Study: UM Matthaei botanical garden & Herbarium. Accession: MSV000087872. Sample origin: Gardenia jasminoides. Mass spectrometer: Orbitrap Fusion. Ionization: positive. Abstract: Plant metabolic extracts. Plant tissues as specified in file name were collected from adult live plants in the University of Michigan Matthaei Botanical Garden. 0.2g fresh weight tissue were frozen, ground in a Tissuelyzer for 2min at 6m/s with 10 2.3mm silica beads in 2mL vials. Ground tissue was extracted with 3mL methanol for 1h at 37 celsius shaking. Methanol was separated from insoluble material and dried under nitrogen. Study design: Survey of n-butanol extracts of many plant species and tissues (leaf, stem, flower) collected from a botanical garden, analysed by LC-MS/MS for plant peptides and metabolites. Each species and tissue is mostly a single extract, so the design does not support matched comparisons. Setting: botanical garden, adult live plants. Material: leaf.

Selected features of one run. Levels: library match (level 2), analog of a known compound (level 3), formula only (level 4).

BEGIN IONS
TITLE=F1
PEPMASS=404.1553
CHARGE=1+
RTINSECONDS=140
85.0289 159 C4H5O2+
95.0496 133 C6H7O+
119.0493 138 C8H7O+
123.0442 232 C7H7O2+
145.0494 98 C6H9O4+
147.0441 692 C9H7O2+
161.0596 77 C10H9O2+
165.0547 163 C9H9O3+
175.0390 910 C10H7O3+
179.0703 176 C10H11O3+
189.0546 690 C11H9O3+
193.0496 562 C10H9O4+
207.0652 999 C11H11O4+
225.0757 780 C11H13O5+
END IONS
Ion C17H26NO10+, likely [M+NH4]+ of C17H22O10; structure open. Class: Prenol lipids. Estimated probability 0.99.
Chance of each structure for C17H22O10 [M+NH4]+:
- 0.21 COC(=O)C1=COC(OC2OC(CO)C(O)C(O)C2O)C2C(C=O)=CCC12
- 0.13 COC(=O)C1=COC(OC2OC(CO)C(O)C(O)C2O)C2C1C=CC21CO1 (in silico)
- 0.66 something else

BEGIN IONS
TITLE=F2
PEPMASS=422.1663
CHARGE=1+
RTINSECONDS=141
85.0290 77 C4H5O2+
95.0497 99 C6H7O+
119.0492 95
123.0442 210 C7H7O2+
147.0441 564 C9H7O2+
161.0596 88 C10H9O2+
165.0546 107 C9H9O3+
175.0390 771 C10H7O3+
179.0704 225 C10H11O3+
189.0547 466 C11H9O3+
193.0496 569 C10H9O4+
207.0652 999 C11H11O4+
225.0757 956 C11H13O5+
225.1481 87
END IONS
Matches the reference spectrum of gardenoside. Formula C17H24O11, ion [M+NH4]+, structure COC(=O)C1=COC(OC2OC(CO)C(O)C(O)C2O)C2C1C=CC2(O)CO. Alternative with the same formula: Feretoside (COC(=O)C1=COC(OC2OC(CO)C(O)C(O)C2O)C2C(CO)=CC(O)C12).

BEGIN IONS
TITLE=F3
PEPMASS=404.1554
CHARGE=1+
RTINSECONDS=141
85.0290 154 C4H5O2+
95.0496 144 C6H7O+
119.0494 113 C8H7O+
123.0443 199 C7H7O2+
145.0495 100 C6H9O4+
147.0441 679 C9H7O2+
161.0595 89 C10H9O2+
165.0546 183 C9H9O3+
175.0390 915 C10H7O3+
179.0702 203 C10H11O3+
189.0546 679 C11H9O3+
193.0496 591 C10H9O4+
207.0652 999 C11H11O4+
225.0757 792 C11H13O5+
END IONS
Ion C17H26NO10+, likely [M+NH4]+ of C17H22O10; structure open. Class: Prenol lipids. Estimated probability 0.99.
Chance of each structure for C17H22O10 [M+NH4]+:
- 0.21 COC(=O)C1=COC(OC2OC(CO)C(O)C(O)C2O)C2C(C=O)=CCC12
- 0.13 COC(=O)C1=COC(OC2OC(CO)C(O)C(O)C2O)C2C1C=CC21CO1 (in silico)
- 0.66 something else

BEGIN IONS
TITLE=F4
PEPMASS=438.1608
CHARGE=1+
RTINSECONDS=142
85.0290 104
97.0291 45
127.0391 352 C6H7O3+
131.0341 69 C5H7O4+
135.0440 45
139.0391 146 C7H7O3+
145.0497 62
163.0388 75 C9H7O3+
191.0339 123 C10H7O4+
209.0445 174 C10H9O5+
223.0601 84 C11H11O5+
227.0548 36
241.0706 999 C11H13O6+
259.0814 70
END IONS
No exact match. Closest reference: Morroniside, COC(=O)C1=COC(OC2OC(CO)C(O)C(O)C2O)C2C(C)OC(O)CC12 ([M+NH4]+ 424.1813), shifted by +13.9793 (+O -H2). Ion C17H28NO12+, neutral C17H24O12. Treat the relationship as a lead only.

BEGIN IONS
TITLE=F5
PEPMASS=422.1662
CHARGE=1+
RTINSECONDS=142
85.0290 92 C4H5O2+
95.0496 105 C6H7O+
119.0493 80
123.0442 188 C7H7O2+
147.0440 557 C9H7O2+
161.0597 90 C10H9O2+
165.0547 119 C9H9O3+
175.0390 811 C10H7O3+
179.0703 220 C10H11O3+
189.0547 458 C11H9O3+
193.0496 512 C10H9O4+
207.0652 999 C11H11O4+
225.0757 960 C11H13O5+
225.1482 106
END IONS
gardenoside, C17H24O11, [M+NH4]+, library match (level 2). SMILES C1(CO)OC(OC2OC=C(C(=O)OC)C3C=CC(O)(CO)C23)C(O)C(O)C1O Could also be Feretoside (COC(=O)C1=COC(OC2OC(CO)C(O)C(O)C2O)C2C(CO)=CC(O)C12). Compound class: Lipids and lipid-like molecules > Prenol lipids.

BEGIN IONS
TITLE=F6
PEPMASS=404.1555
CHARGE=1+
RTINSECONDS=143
85.0290 190 C4H5O2+
95.0495 159 C6H7O+
119.0494 138 C8H7O+
123.0443 237 C7H7O2+
145.0495 90 C6H9O4+
147.0440 709 C9H7O2+
161.0600 82 C10H9O2+
165.0547 174 C9H9O3+
175.0389 988 C10H7O3+
179.0703 202 C10H11O3+
189.0546 689 C11H9O3+
193.0496 633 C10H9O4+
207.0651 999 C11H11O4+
225.0756 786 C11H13O5+
END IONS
Ion C17H26NO10+, likely [M+NH4]+ of C17H22O10; structure open. Class: Prenol lipids. Estimated probability 0.99.
Chance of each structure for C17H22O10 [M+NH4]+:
- 0.21 COC(=O)C1=COC(OC2OC(CO)C(O)C(O)C2O)C2C(C=O)=CCC12
- 0.13 COC(=O)C1=COC(OC2OC(CO)C(O)C(O)C2O)C2C1C=CC21CO1 (in silico)
- 0.66 something else

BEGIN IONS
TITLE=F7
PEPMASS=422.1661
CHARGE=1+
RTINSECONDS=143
85.0290 84 C4H5O2+
95.0497 123 C6H7O+
119.0491 99
123.0443 194 C7H7O2+
147.0441 569 C9H7O2+
161.0601 88 C10H9O2+
165.0549 162 C9H9O3+
175.0390 832 C10H7O3+
179.0703 142 C10H11O3+
189.0546 501 C11H9O3+
193.0496 528 C10H9O4+
207.0652 999 C11H11O4+
225.0757 964 C11H13O5+
225.1485 147
END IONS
Level 2: gardenoside | C17H24O11 | [M+NH4]+ | COC(=O)C1=COC(OC2OC(CO)C(O)C(O)C2O)C2C1C=CC2(O)CO The isomer Feretoside (COC(=O)C1=COC(OC2OC(CO)C(O)C(O)C2O)C2C(CO)=CC(O)C12) fits about as well. Compound class: Lipids and lipid-like molecules > Prenol lipids.

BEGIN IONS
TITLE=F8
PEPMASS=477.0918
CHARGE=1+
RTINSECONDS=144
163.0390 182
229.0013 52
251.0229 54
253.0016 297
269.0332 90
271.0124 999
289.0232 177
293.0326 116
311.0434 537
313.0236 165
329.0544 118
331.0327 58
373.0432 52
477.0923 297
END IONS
Unassigned.
